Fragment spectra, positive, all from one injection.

{"title": "F1", "parent_mz": 226.1177, "energy": 35, "charge": "1+", "ms2": {"181.096": [1000, "C9H13N2O2+ (loss of CH3NO)"], "70.065": [483, "C4H8N+"], "209.091": [420, "C10H13N2O3+ (loss of NH3)"], "114.054": [220, "C5H8NO2+"], "68.049": [182, "C4H6N+"], "84.044": [155, "C4H6NO+"], "86.060": [150, "C4H8NO+"], "153.102": [124, "C8H13N2O+ (loss of C2H3NO2)"], "125.070": [60, "C6H9N2O+"], "226.118": [50, "C10H16N3O3+ (precursor)"], "181.060": 30, "135.901": 29, "138.055": 27, "64.082": 27, "54.936": 25}}
Call: The ion is C10H16N3O3+. (p = 1.00). Observed at 3.9 min.

{"title": "F2", "parent_mz": 126.0544, "energy": 35, "charge": "1+", "ms2": {"126.054": [1000, "C6H8NO2+ (precursor)"], "53.038": [78, "C4H5+ (loss of C2H3NO2)"], "71.012": [69, "C3H3O2+ (loss of C3H5N)"], "81.033": [61, "C5H5O+ (loss of CH3NO)"], "80.049": [56, "C5H6N+ (loss of CH2O2)"], "56.049": [55, "C3H6N+ (loss of C3H2O2)"], "70.065": [53, "C4H8N+ (loss of C2O2)"], "108.044": [40, "C6H6NO+ (loss of H2O)"], "54.033": [33, "C3H4N+ (loss of C3H4O2)"], "55.054": [30, "C4H7+ (loss of C2HNO2)"], "98.059": [29, "C5H8NO+ (loss of CO)"], "57.033": [17, "C3H5O+ (loss of C3H3NO)"], "68.997": [16, "C3HO2+ (loss of C3H7N)"], "109.028": [15, "C6H5O2+ (loss of NH3)"], "55.017": [13, "C3H3O+ (loss of C3H5NO)"], "84.959": 13, "84.044": [10, "C4H6NO+ (loss of C2H2O)"]}}
Call: The ion is C6H8NO2+. (p = 1.00). Observed at 3.9 min.

{"title": "F3", "parent_mz": 185.1389, "energy": 35, "charge": "1+", "ms2": {"70.065": [1000, "C4H8N+"], "112.086": [282, "C5H10N3+ (loss of C3H7NO)"], "117.979": 164, "116.971": 136, "68.049": [85, "C4H6N+"], "185.139": [54, "C8H17N4O+ (precursor)"], "98.961": 45, "139.987": 41, "140.995": 38, "57.935": 36, "161.878": 25, "127.946": 20, "86.033": 20}}
Call: The ion is C8H17N4O+. (p = 0.97). Observed at 3.9 min.

{"title": "F4", "parent_mz": 183.0757, "energy": 35, "charge": "1+", "ms2": {"98.059": [1000, "C5H8NO+ (loss of C3H3NO2)"], "70.065": [410, "C4H8N+"], "126.054": [175, "C6H8NO2+ (loss of C2H3NO)"], "153.102": 125}}
Call: The ion is C8H11N2O3+. (p = 0.98). Observed at 3.9 min.

{"title": "F5", "parent_mz": 142.1221, "energy": 35, "charge": "1+", "ms2": {"84.080": [1000, "C5H10N+ (loss of C3H6O)"], "72.080": [358, "C4H10N+ (loss of C4H6O)"], "55.054": [76, "C4H7+ (loss of C4H9NO)"], "56.049": [66, "C3H6N+ (loss of C5H10O)"], "142.122": [46, "C8H16NO+ (precursor)"], "114.102": 26}}
Call: The ion is C8H16NO+. Possibly formed in the source. (p = 1.00). Observed at 3.9 min.

{"title": "F6", "parent_mz": 174.1230, "energy": 35, "charge": "1+", "ms2": {"60.055": 1000, "115.038": 506, "142.061": 140, "55.017": [131, "C3H3O+"], "87.044": [129, "C4H7O2+ (loss of C3H9N3)"], "100.039": [110, "C4H6NO2+ (loss of C3H10N2)"], "114.091": [86, "C6H12NO+ (loss of CH4N2O)"], "72.044": [77, "C3H6NO+"], "69.069": [74, "C5H9+"], "96.080": [67, "C6H10N+ (loss of CH6N2O2)"]}}
Call: C7H16N3O2+; most likely C7H15N3O2 as [M+H]+. No structure assigned. (p = 0.90). Observed at 3.9 min.
Ranked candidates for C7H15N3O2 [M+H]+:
- 6-carbamimidamidohexanoic acid, N=C(N)NCCCCCC(=O)O: 0.37
- none of these: 0.63

{"title": "F7", "parent_mz": 266.1102, "energy": 35, "charge": "1+", "ms2": {"155.117": [1000, "C8H15N2O+"], "125.070": [831, "C6H9N2O+"], "86.096": [697, "C5H12N+"], "116.070": [664, "C5H10NO2+"], "94.065": [398, "C6H8N+"], "242.087": 331, "168.036": [317, "C4H7N3NaO3+ (loss of C6H10O)"], "70.065": [311, "C4H8N+"]}}
Call: The ion is C10H17N3NaO4+. This ion alone may not settle the call. (p = 0.97). Observed at 3.9 min.

{"title": "F8", "parent_mz": 126.0544, "energy": 35, "charge": "1+", "ms2": {"126.054": [1000, "C6H8NO2+ (precursor)"], "53.038": [103, "C4H5+ (loss of C2H3NO2)"], "70.065": [101, "C4H8N+ (loss of C2O2)"], "71.012": [58, "C3H3O2+ (loss of C3H5N)"], "56.049": [56, "C3H6N+ (loss of C3H2O2)"], "80.049": [49, "C5H6N+ (loss of CH2O2)"], "108.044": [48, "C6H6NO+ (loss of H2O)"], "98.059": [47, "C5H8NO+ (loss of CO)"], "81.033": [44, "C5H5O+ (loss of CH3NO)"], "54.034": [34, "C3H4N+ (loss of C3H4O2)"], "57.033": [26, "C3H5O+ (loss of C3H3NO)"], "55.054": [25, "C4H7+ (loss of C2HNO2)"], "68.997": [23, "C3HO2+ (loss of C3H7N)"], "55.018": [15, "C3H3O+ (loss of C3H5NO)"], "109.028": [14, "C6H5O2+ (loss of NH3)"], "99.011": 11, "53.937": 10, "100.976": 9}}
Call: The ion is C6H8NO2+. (p = 1.00). Observed at 3.9 min.

{"title": "F9", "parent_mz": 135.0912, "energy": 35, "charge": "1+", "ms2": {"135.091": [1000, "C8H11N2+ (precursor)"], "80.049": [282, "C5H6N+ (loss of C3H5N)"], "107.060": [200, "C6H7N2+ (loss of C2H4)"], "95.043": 101, "52.996": 100, "89.082": 99, "50.903": 96}}
Call: C8H11N2+; most likely C8H10N2 as [M+H]+. No structure assigned. (p = 0.95). Observed at 3.9 min.
Ranked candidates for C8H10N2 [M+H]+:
- 6,7-Dihydro-5-methyl-5H-cyclopenta[b]pyrazine, CC1CCc2nccnc21: 0.36
- 3-ethyl-5-methyl-3H-pyrrole-2-carbonitrile, CCC1C=C(C)N=C1C#N: 0.03
- none of these: 0.61

{"title": "F10", "parent_mz": 209.0914, "energy": 35, "charge": "1+", "ms2": {"70.065": [1000, "C4H8N+"], "84.044": [498, "C4H6NO+"], "181.096": [457, "C9H13N2O2+ (loss of CO)"], "209.091": [266, "C10H13N2O3+ (precursor)"], "125.070": [153, "C6H9N2O+ (loss of C4H4O2)"], "54.913": 50, "159.098": 45}}
Call: The ion is C10H13N2O3+. (p = 1.00). Observed at 3.9 min.

{"title": "F11", "parent_mz": 184.1073, "energy": 35, "charge": "1+", "ms2": {"154.097": [1000, "C7H12N3O+ (loss of CH2O)"], "184.107": [593, "C8H14N3O2+ (precursor)"], "74.060": [589, "C3H8NO+"], "113.058": 524, "70.065": [169, "C4H8N+"], "56.049": [164, "C3H6N+"], "166.097": [116, "C8H12N3O+ (loss of H2O)"], "112.050": [109, "C4H6N3O+ (loss of C4H8O)"], "99.063": 98, "83.060": [41, "C4H7N2+"], "85.099": 40, "52.899": 39, "61.018": 39, "71.976": 35, "68.944": 34, "72.044": 34}}
Call: The ion is C8H14N3O2+. (p = 0.97). Observed at 4.0 min.

{"title": "F12", "parent_mz": 130.0858, "energy": 35, "charge": "1+", "ms2": {"70.065": [1000, "C4H8N+ (loss of C2H4O2)"], "88.112": 146, "130.086": [101, "C6H12NO2+ (precursor)"], "57.070": 31}}
Call: C6H12NO2+; most likely C6H11NO2 as [M+H]+. No structure assigned. (p = 0.99). Observed at 4.0 min.
Ranked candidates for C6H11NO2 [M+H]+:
- Methyl D-prolinate, COC(=O)C1CCCN1: 0.34
- O=C(O)CC1CCCN1: 0.12
- none of these: 0.54

{"title": "F13", "parent_mz": 160.1075, "energy": 35, "charge": "1+", "ms2": {"101.059": [1000, "C5H9O2+ (loss of CH5N3)"], "59.049": [683, "C3H7O+"], "160.107": [288, "C6H14N3O2+ (precursor)"], "86.060": [156, "C4H8NO+ (loss of C2H6N2O)"], "69.033": [53, "C4H5O+ (loss of C2H9N3O)"], "118.086": [50, "C5H12NO2+ (loss of CH2N2)"], "128.081": 24}}
Call: C6H14N3O2+; most likely C6H13N3O2 as [M+H]+. No structure assigned. (p = 1.00). Observed at 4.0 min.
Ranked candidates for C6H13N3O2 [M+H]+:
- Guanidinobutyric acid methyl ester, COC(=O)CCCNC(=N)N: 0.49
- none of these: 0.51

{"title": "F14", "parent_mz": 293.2425, "energy": 35, "charge": "1+", "ms2": {"160.132": [1000, "C8H18NO2+"], "102.091": [133, "C5H12NO+"], "84.080": [124, "C5H10N+"], "293.242": [114, "C14H33N2O4+ (precursor)"], "142.122": [103, "C8H16NO+"], "101.059": 71, "134.949": 52, "59.049": [48, "C3H7O+"], "160.177": 47, "166.925": 45, "261.967": 45, "82.061": 45, "70.007": 45}}
Call: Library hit: Edetol; C14H32N2O4; [M+H]+; OC(C)CN(CCN(CC(C)O)CC(C)O)CC(C)O. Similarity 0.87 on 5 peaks. Observed at 4.0 min.

{"title": "F15", "parent_mz": 266.1103, "energy": 35, "charge": "1+", "ms2": {"125.070": [1000, "C6H9N2O+"], "70.065": [797, "C4H8N+"], "155.117": [424, "C8H15N2O+"], "251.101": 308, "158.898": 274, "86.096": [258, "C5H12N+"], "208.911": 252}}
Call: The ion is C10H17N3NaO4+. Class: Carboxylic acids and derivatives. This ion alone may not settle the call. (p = 0.97). Observed at 4.0 min.

{"title": "F16", "parent_mz": 126.0545, "energy": 35, "charge": "1+", "ms2": {"126.054": [1000, "C6H8NO2+ (precursor)"], "53.038": [81, "C4H5+ (loss of C2H3NO2)"], "71.012": [66, "C3H3O2+ (loss of C3H5N)"], "56.049": [64, "C3H6N+ (loss of C3H2O2)"], "81.033": [63, "C5H5O+ (loss of CH3NO)"], "80.049": [51, "C5H6N+ (loss of CH2O2)"], "70.065": [42, "C4H8N+ (loss of C2O2)"], "108.044": [41, "C6H6NO+ (loss of H2O)"], "54.034": [32, "C3H4N+ (loss of C3H4O2)"], "109.028": [30, "C6H5O2+ (loss of NH3)"], "55.054": [29, "C4H7+ (loss of C2HNO2)"], "84.044": [27, "C4H6NO+ (loss of C2H2O)"], "55.017": [25, "C3H3O+ (loss of C3H5NO)"], "98.060": [21, "C5H8NO+ (loss of CO)"], "57.033": [20, "C3H5O+ (loss of C3H3NO)"], "68.997": [18, "C3HO2+ (loss of C3H7N)"], "109.076": 12, "58.065": 10, "53.076": 9}}
Call: The ion is C6H8NO2+. (p = 1.00). Observed at 4.0 min.

{"title": "F17", "parent_mz": 226.1178, "energy": 35, "charge": "1+", "ms2": {"181.096": [1000, "C9H13N2O2+ (loss of CH3NO)"], "70.065": [679, "C4H8N+"], "98.060": [560, "C5H8NO+"], "209.091": [304, "C10H13N2O3+ (loss of NH3)"], "226.118": [208, "C10H16N3O3+ (precursor)"], "114.054": [191, "C5H8NO2+"], "148.036": 184, "153.102": [140, "C8H13N2O+ (loss of C2H3NO2)"], "68.049": [128, "C4H6N+"], "126.054": [78, "C6H8NO2+"], "182.091": [68, "C8H12N3O2+ (loss of C2H4O)"], "84.044": [66, "C4H6NO+"], "71.005": 60, "82.925": 57, "63.992": 56}}
Call: The ion is C10H16N3O3+. (p = 0.99). Observed at 4.0 min.

{"title": "F18", "parent_mz": 185.1390, "energy": 35, "charge": "1+", "ms2": {"70.065": [1000, "C4H8N+"], "112.086": [249, "C5H10N3+ (loss of C3H7NO)"], "117.979": 119, "116.971": 112, "185.139": [59, "C8H17N4O+ (precursor)"], "139.987": 42, "140.995": 26, "68.049": 22}}
Call: The ion is C8H17N4O+. (p = 0.97). Observed at 4.0 min.

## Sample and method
Organism: Homo sapiens
Mass spectrometer: Obitrap ID-X Tribrid
Clinical group: deceased body donor
Time: 834 days post-mortem
Decomposition stage: Skeletonised
Method: HILIC, positive ESI, metabolomics
Material: tibial bone
Title: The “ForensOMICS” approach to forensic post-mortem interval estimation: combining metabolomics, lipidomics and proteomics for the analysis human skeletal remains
